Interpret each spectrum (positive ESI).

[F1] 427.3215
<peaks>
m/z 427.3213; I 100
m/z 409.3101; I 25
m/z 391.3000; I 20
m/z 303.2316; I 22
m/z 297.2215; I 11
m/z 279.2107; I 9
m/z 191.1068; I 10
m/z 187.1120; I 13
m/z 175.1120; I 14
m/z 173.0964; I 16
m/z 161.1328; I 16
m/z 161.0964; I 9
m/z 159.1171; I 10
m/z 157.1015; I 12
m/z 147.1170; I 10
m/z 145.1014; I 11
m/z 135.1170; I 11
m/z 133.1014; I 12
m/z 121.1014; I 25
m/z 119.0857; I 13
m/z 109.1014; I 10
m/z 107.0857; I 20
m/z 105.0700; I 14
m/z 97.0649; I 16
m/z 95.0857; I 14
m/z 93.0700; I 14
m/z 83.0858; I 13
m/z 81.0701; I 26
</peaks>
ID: Ion formula C28H43O3+; adduct and structure open. Estimated probability 1.00. Retention time: 808 s.
Annotated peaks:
427.3213 C28H43O3+ precursor
409.3101 C28H41O2+ (loss of H2O)
391.3000 C28H39O+ (loss of 2 H2O)
303.2316 C20H31O2+
297.2215 C21H29O+
279.2107 C21H27+
191.1068 C12H15O2+
187.1120 C13H15O+
175.1120 C12H15O+
173.0964 C12H13O+
161.1328 C12H17+
161.0964 C11H13O+
159.1171 C12H15+
157.1015 C12H13+
147.1170 C11H15+
145.1014 C11H13+
135.1170 C10H15+
133.1014 C10H13+
121.1014 C9H13+
119.0857 C9H11+
109.1014 C8H13+
107.0857 C8H11+
105.0700 C8H9+
97.0649 C6H9O+
95.0857 C7H11+
93.0700 C7H9+
83.0858 C6H11+
81.0701 C6H9+

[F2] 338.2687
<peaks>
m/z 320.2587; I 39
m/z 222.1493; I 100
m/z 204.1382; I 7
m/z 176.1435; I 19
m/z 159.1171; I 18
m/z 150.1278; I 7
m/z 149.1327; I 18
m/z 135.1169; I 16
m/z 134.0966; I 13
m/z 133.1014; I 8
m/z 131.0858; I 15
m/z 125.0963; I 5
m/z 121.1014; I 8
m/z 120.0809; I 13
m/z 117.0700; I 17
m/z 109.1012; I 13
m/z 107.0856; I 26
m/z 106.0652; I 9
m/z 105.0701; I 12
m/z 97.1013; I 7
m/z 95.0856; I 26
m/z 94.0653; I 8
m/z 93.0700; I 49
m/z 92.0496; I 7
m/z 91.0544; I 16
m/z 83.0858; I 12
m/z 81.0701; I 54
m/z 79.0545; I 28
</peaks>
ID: C20H36NO3+; most likely C20H35NO3 as [M+H]+. No structure assigned. Estimated probability 0.82. Retention time: 808 s.
Annotated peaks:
320.2587 C20H34NO2+ (loss of H2O)
222.1493 C13H20NO2+
176.1435 C12H18N+
159.1171 C12H15+
150.1278 C10H16N+
149.1327 C11H17+
135.1169 C10H15+
134.0966 C9H12N+
133.1014 C10H13+
131.0858 C10H11+
125.0963 C8H13O+
121.1014 C9H13+
120.0809 C8H10N+
117.0700 C9H9+
109.1012 C8H13+
107.0856 C8H11+
106.0652 C7H8N+
105.0701 C8H9+
97.1013 C7H13+
95.0856 C7H11+
94.0653 C6H8N+
93.0700 C7H9+
92.0496 C6H6N+
91.0544 C7H7+
83.0858 C6H11+
81.0701 C6H9+
79.0545 C6H7+

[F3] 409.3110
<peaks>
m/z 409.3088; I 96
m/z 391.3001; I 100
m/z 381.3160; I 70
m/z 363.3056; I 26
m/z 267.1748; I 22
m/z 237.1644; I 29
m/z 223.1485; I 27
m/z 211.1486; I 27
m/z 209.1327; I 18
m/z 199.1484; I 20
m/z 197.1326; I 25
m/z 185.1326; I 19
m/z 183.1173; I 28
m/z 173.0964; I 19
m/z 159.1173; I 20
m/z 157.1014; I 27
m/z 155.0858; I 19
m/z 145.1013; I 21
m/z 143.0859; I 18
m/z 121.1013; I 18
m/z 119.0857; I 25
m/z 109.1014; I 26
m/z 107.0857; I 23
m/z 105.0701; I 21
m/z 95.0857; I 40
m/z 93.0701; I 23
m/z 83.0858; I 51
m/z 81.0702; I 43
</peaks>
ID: Ion formula C28H41O2+; adduct and structure open. Likely class: Steroids and steroid derivatives. Estimated probability 1.00. Retention time: 809 s.
Annotated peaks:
409.3088 C28H41O2+ precursor
391.3001 C28H39O+ (loss of H2O)
381.3160 C27H41O+ (loss of CO)
363.3056 C27H39+ (loss of CH2O2)
267.1748 C19H23O+
237.1644 C18H21+
223.1485 C17H19+
211.1486 C16H19+
209.1327 C16H17+
199.1484 C15H19+
197.1326 C15H17+
185.1326 C14H17+
183.1173 C14H15+
173.0964 C12H13O+
159.1173 C12H15+
157.1014 C12H13+
155.0858 C12H11+
145.1013 C11H13+
143.0859 C11H11+
121.1013 C9H13+
119.0857 C9H11+
109.1014 C8H13+
107.0857 C8H11+
105.0701 C8H9+
95.0857 C7H11+
93.0701 C7H9+
83.0858 C6H11+
81.0702 C6H9+

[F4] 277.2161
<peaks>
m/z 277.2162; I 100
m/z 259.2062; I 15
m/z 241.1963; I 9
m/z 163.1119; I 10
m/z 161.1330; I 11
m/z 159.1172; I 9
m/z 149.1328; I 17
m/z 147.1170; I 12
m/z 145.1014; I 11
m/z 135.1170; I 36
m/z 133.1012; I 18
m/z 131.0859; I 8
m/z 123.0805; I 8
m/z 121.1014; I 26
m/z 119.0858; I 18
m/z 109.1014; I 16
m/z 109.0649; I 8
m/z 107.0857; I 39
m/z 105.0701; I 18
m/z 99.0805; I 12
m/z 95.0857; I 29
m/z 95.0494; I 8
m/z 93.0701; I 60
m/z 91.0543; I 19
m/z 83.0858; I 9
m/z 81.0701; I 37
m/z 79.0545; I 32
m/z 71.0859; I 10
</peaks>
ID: Ion formula C18H29O2+; adduct and structure open. Estimated probability 1.00. Retention time: 810 s.
Annotated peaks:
277.2162 C18H29O2+ precursor
259.2062 C18H27O+ (loss of H2O)
241.1963 C18H25+ (loss of 2 H2O)
163.1119 C11H15O+
161.1330 C12H17+
159.1172 C12H15+
149.1328 C11H17+
147.1170 C11H15+
145.1014 C11H13+
135.1170 C10H15+
133.1012 C10H13+
131.0859 C10H11+
123.0805 C8H11O+
121.1014 C9H13+
119.0858 C9H11+
109.1014 C8H13+
109.0649 C7H9O+
107.0857 C8H11+
105.0701 C8H9+
99.0805 C6H11O+
95.0857 C7H11+
95.0494 C6H7O+
93.0701 C7H9+
91.0543 C7H7+
83.0858 C6H11+
81.0701 C6H9+
79.0545 C6H7+
71.0859 C5H11+

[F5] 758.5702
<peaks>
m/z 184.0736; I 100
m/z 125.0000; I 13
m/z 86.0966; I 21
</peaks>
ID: Fragments are those of a phosphatidylcholine. Mass fits PC 34:2, C42H80NO8P, as [M+H]+. Retention time: 811 s.
Annotated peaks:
184.0736 C5H15NO4P+
125.0000 C2H6O4P+
86.0966 C5H12N+

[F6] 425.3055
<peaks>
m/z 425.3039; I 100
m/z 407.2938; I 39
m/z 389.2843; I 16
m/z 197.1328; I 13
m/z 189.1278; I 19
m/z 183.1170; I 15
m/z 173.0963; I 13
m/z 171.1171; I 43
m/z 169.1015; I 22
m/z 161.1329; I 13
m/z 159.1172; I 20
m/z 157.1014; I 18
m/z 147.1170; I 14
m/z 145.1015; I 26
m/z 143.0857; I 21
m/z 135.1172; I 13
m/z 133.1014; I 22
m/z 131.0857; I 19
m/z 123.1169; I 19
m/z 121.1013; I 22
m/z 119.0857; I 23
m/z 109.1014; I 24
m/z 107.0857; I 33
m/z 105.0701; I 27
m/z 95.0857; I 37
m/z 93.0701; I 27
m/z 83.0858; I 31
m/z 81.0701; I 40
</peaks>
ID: Ion formula C28H41O3+; adduct and structure open. Estimated probability 1.00. Retention time: 812 s.
Annotated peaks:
425.3039 C28H41O3+ precursor
407.2938 C28H39O2+ (loss of H2O)
389.2843 C28H37O+ (loss of 2 H2O)
197.1328 C15H17+
189.1278 C13H17O+
183.1170 C14H15+
173.0963 C12H13O+
171.1171 C13H15+
169.1015 C13H13+
161.1329 C12H17+
159.1172 C12H15+
157.1014 C12H13+
147.1170 C11H15+
145.1015 C11H13+
143.0857 C11H11+
135.1172 C10H15+
133.1014 C10H13+
131.0857 C10H11+
123.1169 C9H15+
121.1013 C9H13+
119.0857 C9H11+
109.1014 C8H13+
107.0857 C8H11+
105.0701 C8H9+
95.0857 C7H11+
93.0701 C7H9+
83.0858 C6H11+
81.0701 C6H9+

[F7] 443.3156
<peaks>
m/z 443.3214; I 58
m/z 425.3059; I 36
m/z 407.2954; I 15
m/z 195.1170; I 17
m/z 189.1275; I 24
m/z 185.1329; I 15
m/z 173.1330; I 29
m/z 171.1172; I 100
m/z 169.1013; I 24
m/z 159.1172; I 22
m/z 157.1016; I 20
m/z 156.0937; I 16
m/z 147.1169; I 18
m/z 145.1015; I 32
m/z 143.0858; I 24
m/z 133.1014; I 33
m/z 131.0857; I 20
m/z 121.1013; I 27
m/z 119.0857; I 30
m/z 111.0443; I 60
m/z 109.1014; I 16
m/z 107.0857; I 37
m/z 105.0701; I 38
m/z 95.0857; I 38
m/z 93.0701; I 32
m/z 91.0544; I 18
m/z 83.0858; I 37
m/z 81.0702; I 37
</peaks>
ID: Level 3: related to the [M+H]+ ion of Bufalin, CC12CCC(O)CC1CCC1C2CCC2(C)C(c3ccc(=O)oc3)CCC12O, with +C4H8 (+56.0626 Da). Likely C28H42O4, observed as [M+H]+. The scaffold is a hypothesis. Retention time: 813 s.
Annotated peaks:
443.3214 C28H43O4+ precursor
425.3059 C28H41O3+ (loss of H2O)
407.2954 C28H39O2+ (loss of 2 H2O)
195.1170 C15H15+
189.1275 C13H17O+
185.1329 C14H17+
173.1330 C13H17+
171.1172 C13H15+
169.1013 C13H13+
159.1172 C12H15+
157.1016 C12H13+
147.1169 C11H15+
145.1015 C11H13+
143.0858 C11H11+
133.1014 C10H13+
131.0857 C10H11+
121.1013 C9H13+
119.0857 C9H11+
109.1014 C8H13+
107.0857 C8H11+
105.0701 C8H9+
95.0857 C7H11+
93.0701 C7H9+
91.0544 C7H7+
83.0858 C6H11+
81.0702 C6H9+

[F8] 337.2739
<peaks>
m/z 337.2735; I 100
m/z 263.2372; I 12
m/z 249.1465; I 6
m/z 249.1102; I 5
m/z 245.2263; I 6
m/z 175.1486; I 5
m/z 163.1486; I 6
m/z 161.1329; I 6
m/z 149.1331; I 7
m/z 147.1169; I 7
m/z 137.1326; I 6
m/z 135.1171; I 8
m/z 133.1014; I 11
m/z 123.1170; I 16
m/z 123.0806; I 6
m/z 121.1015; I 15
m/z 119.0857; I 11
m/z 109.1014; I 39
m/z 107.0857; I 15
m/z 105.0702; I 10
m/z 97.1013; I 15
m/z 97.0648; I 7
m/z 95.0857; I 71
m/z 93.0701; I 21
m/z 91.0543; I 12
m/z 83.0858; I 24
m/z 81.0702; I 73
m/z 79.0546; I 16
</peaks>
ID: Ion formula C21H37O3+; adduct and structure open. Estimated probability 1.00. Retention time: 815 s.
Annotated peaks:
337.2735 C21H37O3+ precursor
263.2372 C18H31O+ (loss of C3H6O2)
245.2263 C18H29+ (loss of C3H8O3)
175.1486 C13H19+
163.1486 C12H19+
161.1329 C12H17+
149.1331 C11H17+
147.1169 C11H15+
137.1326 C10H17+
135.1171 C10H15+
133.1014 C10H13+
123.1170 C9H15+
123.0806 C8H11O+
121.1015 C9H13+
119.0857 C9H11+
109.1014 C8H13+
107.0857 C8H11+
105.0702 C8H9+
97.1013 C7H13+
97.0648 C6H9O+
95.0857 C7H11+
93.0701 C7H9+
91.0543 C7H7+
83.0858 C6H11+
81.0702 C6H9+
79.0546 C6H7+

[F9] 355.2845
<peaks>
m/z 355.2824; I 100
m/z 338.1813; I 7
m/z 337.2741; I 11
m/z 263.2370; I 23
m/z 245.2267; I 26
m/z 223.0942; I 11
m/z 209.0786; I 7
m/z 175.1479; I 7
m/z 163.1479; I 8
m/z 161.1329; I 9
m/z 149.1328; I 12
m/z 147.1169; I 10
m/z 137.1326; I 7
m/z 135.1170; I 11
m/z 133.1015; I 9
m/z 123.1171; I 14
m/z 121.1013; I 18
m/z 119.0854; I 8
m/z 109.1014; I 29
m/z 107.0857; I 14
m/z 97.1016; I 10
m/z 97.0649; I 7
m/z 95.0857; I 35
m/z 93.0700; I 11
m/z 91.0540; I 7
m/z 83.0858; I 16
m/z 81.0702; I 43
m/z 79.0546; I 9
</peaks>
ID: C21H38O4, [M+H]+: MG 18:2 or an isomer (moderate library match). (monoacylglycerol). Retention time: 816 s.
Annotated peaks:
355.2824 C21H39O4+ precursor
337.2741 C21H37O3+ (loss of H2O)
263.2370 C18H31O+ (loss of C3H8O3)
245.2267 C18H29+
175.1479 C13H19+
163.1479 C12H19+
161.1329 C12H17+
149.1328 C11H17+
147.1169 C11H15+
137.1326 C10H17+
135.1170 C10H15+
133.1015 C10H13+
123.1171 C9H15+
121.1013 C9H13+
119.0854 C9H11+
109.1014 C8H13+
107.0857 C8H11+
97.1016 C7H13+
97.0649 C6H9O+
95.0857 C7H11+
93.0700 C7H9+
91.0540 C7H7+
83.0858 C6H11+
81.0702 C6H9+
79.0546 C6H7+

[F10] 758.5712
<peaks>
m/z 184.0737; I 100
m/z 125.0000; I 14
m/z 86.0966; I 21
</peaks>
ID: Lipid: PC 34:2 (C42H80NO8P, [M+H]+). Retention time: 819 s.
Annotated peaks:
184.0737 C5H15NO4P+
125.0000 C2H6O4P+
86.0966 C5H12N+

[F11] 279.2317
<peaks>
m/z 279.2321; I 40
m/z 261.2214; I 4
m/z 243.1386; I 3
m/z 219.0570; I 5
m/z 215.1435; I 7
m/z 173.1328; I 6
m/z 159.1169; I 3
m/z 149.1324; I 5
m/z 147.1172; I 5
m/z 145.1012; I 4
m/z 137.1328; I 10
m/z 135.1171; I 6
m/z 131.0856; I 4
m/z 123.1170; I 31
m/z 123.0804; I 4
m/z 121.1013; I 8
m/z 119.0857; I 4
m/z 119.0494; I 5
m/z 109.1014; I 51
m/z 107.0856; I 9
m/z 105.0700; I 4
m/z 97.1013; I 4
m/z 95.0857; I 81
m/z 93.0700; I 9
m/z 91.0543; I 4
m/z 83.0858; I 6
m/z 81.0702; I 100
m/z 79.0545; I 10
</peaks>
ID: [M+H]+ of C18H30O2. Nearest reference: FA 18:3; the fit is partial. Belongs to fatty acid. Retention time: 820 s.
Annotated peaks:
279.2321 C18H31O2+ precursor
261.2214 C18H29O+ (loss of H2O)
149.1324 C11H17+
147.1172 C11H15+
145.1012 C11H13+
137.1328 C10H17+
135.1171 C10H15+
131.0856 C10H11+
123.1170 C9H15+
123.0804 C8H11O+
121.1013 C9H13+
119.0857 C9H11+
109.1014 C8H13+
107.0856 C8H11+
105.0700 C8H9+
97.1013 C7H13+
95.0857 C7H11+
93.0700 C7H9+
91.0543 C7H7+
83.0858 C6H11+
81.0702 C6H9+
79.0545 C6H7+

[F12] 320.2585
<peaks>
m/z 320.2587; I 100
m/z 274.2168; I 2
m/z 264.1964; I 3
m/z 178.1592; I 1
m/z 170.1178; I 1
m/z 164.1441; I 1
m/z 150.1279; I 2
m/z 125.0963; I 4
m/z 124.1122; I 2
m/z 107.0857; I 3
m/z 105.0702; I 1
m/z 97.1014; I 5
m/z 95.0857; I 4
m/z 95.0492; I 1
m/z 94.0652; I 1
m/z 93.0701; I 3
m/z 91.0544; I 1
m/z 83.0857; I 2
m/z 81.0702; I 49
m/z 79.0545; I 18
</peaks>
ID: Ion formula C20H34NO2+; adduct and structure open. Estimated probability 0.99. Retention time: 821 s.
Annotated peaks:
320.2587 C20H34NO2+ precursor
274.2168 C18H28NO+ (loss of C2H6O)
264.1964 C16H26NO2+ (loss of C4H8)
125.0963 C8H13O+
107.0857 C8H11+
97.1014 C7H13+
95.0857 C7H11+
93.0701 C7H9+
83.0857 C6H11+
81.0702 C6H9+
79.0545 C6H7+

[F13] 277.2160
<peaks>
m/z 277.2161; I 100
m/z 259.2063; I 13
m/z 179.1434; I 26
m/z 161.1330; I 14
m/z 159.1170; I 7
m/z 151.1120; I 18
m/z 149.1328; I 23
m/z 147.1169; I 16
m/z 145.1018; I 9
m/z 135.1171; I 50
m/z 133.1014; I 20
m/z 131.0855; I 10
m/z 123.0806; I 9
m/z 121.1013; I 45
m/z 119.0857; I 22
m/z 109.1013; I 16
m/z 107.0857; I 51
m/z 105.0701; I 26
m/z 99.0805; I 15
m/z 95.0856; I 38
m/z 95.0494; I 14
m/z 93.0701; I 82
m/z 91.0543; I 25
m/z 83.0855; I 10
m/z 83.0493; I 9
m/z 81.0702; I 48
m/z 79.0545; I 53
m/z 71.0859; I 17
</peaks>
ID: Ion formula C18H29O2+; adduct and structure open. Estimated probability 1.00. Retention time: 824 s.
Annotated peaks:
277.2161 C18H29O2+ precursor
259.2063 C18H27O+ (loss of H2O)
179.1434 C12H19O+ (loss of C6H10O)
161.1330 C12H17+
159.1170 C12H15+
151.1120 C10H15O+
149.1328 C11H17+
147.1169 C11H15+
145.1018 C11H13+
135.1171 C10H15+
133.1014 C10H13+
131.0855 C10H11+
123.0806 C8H11O+
121.1013 C9H13+
119.0857 C9H11+
109.1013 C8H13+
107.0857 C8H11+
105.0701 C8H9+
99.0805 C6H11O+
95.0856 C7H11+
95.0494 C6H7O+
93.0701 C7H9+
91.0543 C7H7+
83.0855 C6H11+
83.0493 C5H7O+
81.0702 C6H9+
79.0545 C6H7+
71.0859 C5H11+

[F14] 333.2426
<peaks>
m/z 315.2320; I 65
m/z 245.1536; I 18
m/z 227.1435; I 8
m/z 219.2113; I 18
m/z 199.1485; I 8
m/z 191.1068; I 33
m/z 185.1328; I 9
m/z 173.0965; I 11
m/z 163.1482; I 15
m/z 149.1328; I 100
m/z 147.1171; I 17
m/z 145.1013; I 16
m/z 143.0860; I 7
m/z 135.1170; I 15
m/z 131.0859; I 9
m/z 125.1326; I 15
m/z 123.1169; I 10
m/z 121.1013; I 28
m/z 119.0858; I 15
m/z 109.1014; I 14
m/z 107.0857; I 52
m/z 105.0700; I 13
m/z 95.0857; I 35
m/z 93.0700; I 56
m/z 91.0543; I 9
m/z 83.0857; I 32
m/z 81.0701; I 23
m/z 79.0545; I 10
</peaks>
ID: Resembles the [M+H-H2O]+ spectrum of FA 18:3;O (m/z 277.2162); the precursor differs by +C3H4O. That gives C21H33O3+. The formula is firmer than the structure. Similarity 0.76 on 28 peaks. Retention time: 827 s.
Annotated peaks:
315.2320 C21H31O2+ (loss of H2O)
199.1485 C15H19+
185.1328 C14H17+
163.1482 C12H19+
149.1328 C11H17+
147.1171 C11H15+
145.1013 C11H13+
143.0860 C11H11+
135.1170 C10H15+
131.0859 C10H11+
123.1169 C9H15+
121.1013 C9H13+
119.0858 C9H11+
109.1014 C8H13+
107.0857 C8H11+
105.0700 C8H9+
95.0857 C7H11+
93.0700 C7H9+
91.0543 C7H7+
83.0857 C6H11+
81.0701 C6H9+
79.0545 C6H7+

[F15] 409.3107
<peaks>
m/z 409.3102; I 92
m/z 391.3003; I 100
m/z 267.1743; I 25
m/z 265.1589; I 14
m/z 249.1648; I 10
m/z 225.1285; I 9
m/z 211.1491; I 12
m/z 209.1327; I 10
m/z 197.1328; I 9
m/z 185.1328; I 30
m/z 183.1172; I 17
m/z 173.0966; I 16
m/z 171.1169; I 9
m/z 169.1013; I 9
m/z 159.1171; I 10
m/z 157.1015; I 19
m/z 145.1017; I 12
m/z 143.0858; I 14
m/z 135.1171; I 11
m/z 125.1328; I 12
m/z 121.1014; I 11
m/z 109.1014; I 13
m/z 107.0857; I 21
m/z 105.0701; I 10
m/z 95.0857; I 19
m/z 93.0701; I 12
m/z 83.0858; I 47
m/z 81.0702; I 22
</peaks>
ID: Ion formula C28H41O2+; adduct and structure open. Likely class: Steroids and steroid derivatives. Estimated probability 1.00. Retention time: 829 s.
Annotated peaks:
409.3102 C28H41O2+ precursor
391.3003 C28H39O+ (loss of H2O)
267.1743 C19H23O+
265.1589 C19H21O+
249.1648 C19H21+
225.1285 C16H17O+
211.1491 C16H19+
209.1327 C16H17+
197.1328 C15H17+
185.1328 C14H17+
183.1172 C14H15+
173.0966 C12H13O+
171.1169 C13H15+
169.1013 C13H13+
159.1171 C12H15+
157.1015 C12H13+
145.1017 C11H13+
143.0858 C11H11+
135.1171 C10H15+
125.1328 C9H17+
121.1014 C9H13+
109.1014 C8H13+
107.0857 C8H11+
105.0701 C8H9+
95.0857 C7H11+
93.0701 C7H9+
83.0858 C6H11+
81.0702 C6H9+

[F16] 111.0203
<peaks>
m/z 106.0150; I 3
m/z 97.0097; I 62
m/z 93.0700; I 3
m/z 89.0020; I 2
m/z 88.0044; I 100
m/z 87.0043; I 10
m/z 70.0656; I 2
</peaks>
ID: Unknown. Retention time: 831 s.

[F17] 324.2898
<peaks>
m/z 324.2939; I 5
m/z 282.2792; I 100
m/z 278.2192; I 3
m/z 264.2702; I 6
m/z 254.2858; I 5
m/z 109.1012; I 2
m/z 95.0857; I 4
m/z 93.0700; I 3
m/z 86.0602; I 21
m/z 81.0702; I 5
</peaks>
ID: Ion formula C20H38NO2+; adduct and structure open. Estimated probability 1.00. Retention time: 833 s.
Annotated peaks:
324.2939 C20H38NO2+ precursor
282.2792 C18H36NO+ (loss of C2H2O)
264.2702 C18H34N+ (loss of C2H4O2)
254.2858 C17H36N+ (loss of C3H2O2)
86.0602 C4H8NO+
81.0702 C6H9+

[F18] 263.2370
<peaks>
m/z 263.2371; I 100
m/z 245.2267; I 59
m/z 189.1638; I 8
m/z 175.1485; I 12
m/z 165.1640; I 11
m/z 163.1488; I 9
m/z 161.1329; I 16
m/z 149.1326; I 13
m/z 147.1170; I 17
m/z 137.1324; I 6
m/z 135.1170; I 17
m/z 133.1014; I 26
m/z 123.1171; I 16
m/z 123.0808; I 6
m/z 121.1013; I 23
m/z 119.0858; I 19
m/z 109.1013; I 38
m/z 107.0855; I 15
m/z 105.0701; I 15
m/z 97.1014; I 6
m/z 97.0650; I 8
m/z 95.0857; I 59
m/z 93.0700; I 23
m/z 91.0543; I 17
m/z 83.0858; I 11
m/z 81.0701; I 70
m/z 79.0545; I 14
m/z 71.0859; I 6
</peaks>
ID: Ion formula C18H31O+; adduct and structure open. Likely class: Fatty Acyls. Estimated probability 1.00. Retention time: 834 s.
Annotated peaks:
263.2371 C18H31O+ precursor
245.2267 C18H29+ (loss of H2O)
189.1638 C14H21+ (loss of C4H10O)
175.1485 C13H19+ (loss of C5H12O)
165.1640 C12H21+ (loss of C6H10O)
163.1488 C12H19+
161.1329 C12H17+
149.1326 C11H17+
147.1170 C11H15+
137.1324 C10H17+
135.1170 C10H15+
133.1014 C10H13+
123.1171 C9H15+
123.0808 C8H11O+
121.1013 C9H13+
119.0858 C9H11+
109.1013 C8H13+
107.0855 C8H11+
105.0701 C8H9+
97.1014 C7H13+
97.0650 C6H9O+
95.0857 C7H11+
93.0700 C7H9+
91.0543 C7H7+
83.0858 C6H11+
81.0701 C6H9+
79.0545 C6H7+
71.0859 C5H11+

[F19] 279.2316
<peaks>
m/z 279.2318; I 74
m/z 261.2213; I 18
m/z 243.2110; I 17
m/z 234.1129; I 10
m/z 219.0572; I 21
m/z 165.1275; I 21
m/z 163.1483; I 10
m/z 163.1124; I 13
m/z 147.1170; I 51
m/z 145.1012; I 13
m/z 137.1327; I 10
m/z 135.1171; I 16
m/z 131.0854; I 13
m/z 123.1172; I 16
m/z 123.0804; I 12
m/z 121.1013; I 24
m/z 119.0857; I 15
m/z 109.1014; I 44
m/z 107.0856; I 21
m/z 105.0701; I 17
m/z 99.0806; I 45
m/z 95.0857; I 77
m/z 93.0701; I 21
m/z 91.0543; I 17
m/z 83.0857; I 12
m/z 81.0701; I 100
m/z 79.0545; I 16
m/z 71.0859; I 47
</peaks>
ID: Ion formula C18H31O2+; adduct and structure open. Estimated probability 1.00. Retention time: 836 s.
Annotated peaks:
279.2318 C18H31O2+ precursor
261.2213 C18H29O+ (loss of H2O)
243.2110 C18H27+ (loss of 2 H2O)
165.1275 C11H17O+
163.1483 C12H19+
163.1124 C11H15O+
147.1170 C11H15+
145.1012 C11H13+
137.1327 C10H17+
135.1171 C10H15+
131.0854 C10H11+
123.1172 C9H15+
123.0804 C8H11O+
121.1013 C9H13+
119.0857 C9H11+
109.1014 C8H13+
107.0856 C8H11+
105.0701 C8H9+
99.0806 C6H11O+
95.0857 C7H11+
93.0701 C7H9+
91.0543 C7H7+
83.0857 C6H11+
81.0701 C6H9+
79.0545 C6H7+
71.0859 C5H11+

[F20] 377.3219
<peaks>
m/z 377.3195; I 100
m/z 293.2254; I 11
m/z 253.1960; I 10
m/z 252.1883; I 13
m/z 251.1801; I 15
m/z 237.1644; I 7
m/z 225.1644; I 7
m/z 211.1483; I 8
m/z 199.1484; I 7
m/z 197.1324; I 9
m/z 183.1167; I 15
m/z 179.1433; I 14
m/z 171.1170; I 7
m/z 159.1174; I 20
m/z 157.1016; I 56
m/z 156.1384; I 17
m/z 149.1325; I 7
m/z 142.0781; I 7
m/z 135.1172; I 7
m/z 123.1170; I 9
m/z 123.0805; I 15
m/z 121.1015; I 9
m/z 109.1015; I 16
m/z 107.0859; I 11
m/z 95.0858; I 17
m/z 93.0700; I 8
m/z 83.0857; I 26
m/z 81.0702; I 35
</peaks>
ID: Ion formula C28H41+; adduct and structure open. Likely class: Steroids and steroid derivatives. Estimated probability 0.94. Retention time: 843 s.
Structure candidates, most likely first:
CC(C)C(C)C=CC(C)C1CCC2C3=CC=C4C=CCCC4(C)C3=CCC21C as [M+H]+, p=0.10
1alpha-hydroxyvitamin D2, C=C1C(=CC=C2CCCC3(C)C2CCC3C(C)C=CC(C)C(C)C)CC(O)CC1O as [M+H-2H2O]+, p=0.03
not listed, p=0.87
Annotated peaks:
377.3195 C28H41+ precursor
253.1960 C19H25+
252.1883 C19H24+•
251.1801 C19H23+
237.1644 C18H21+
225.1644 C17H21+
211.1483 C16H19+
199.1484 C15H19+
197.1324 C15H17+
183.1167 C14H15+
171.1170 C13H15+
159.1174 C12H15+
157.1016 C12H13+
149.1325 C11H17+
142.0781 C11H10+•
135.1172 C10H15+
123.1170 C9H15+
121.1015 C9H13+
109.1015 C8H13+
107.0859 C8H11+
95.0858 C7H11+
93.0700 C7H9+
83.0857 C6H11+
81.0702 C6H9+

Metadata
Species: Penicillium
MS platform: Q Exactive
Preparation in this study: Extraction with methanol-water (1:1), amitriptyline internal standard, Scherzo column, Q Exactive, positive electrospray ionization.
Extract: methanol-water (1:1)
Time: 24 h
Method: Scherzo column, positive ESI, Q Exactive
Material: fungal Mycelia
Dataset: Tomato Endophyte Positive Mode
Tags: Tomato, Endophyte
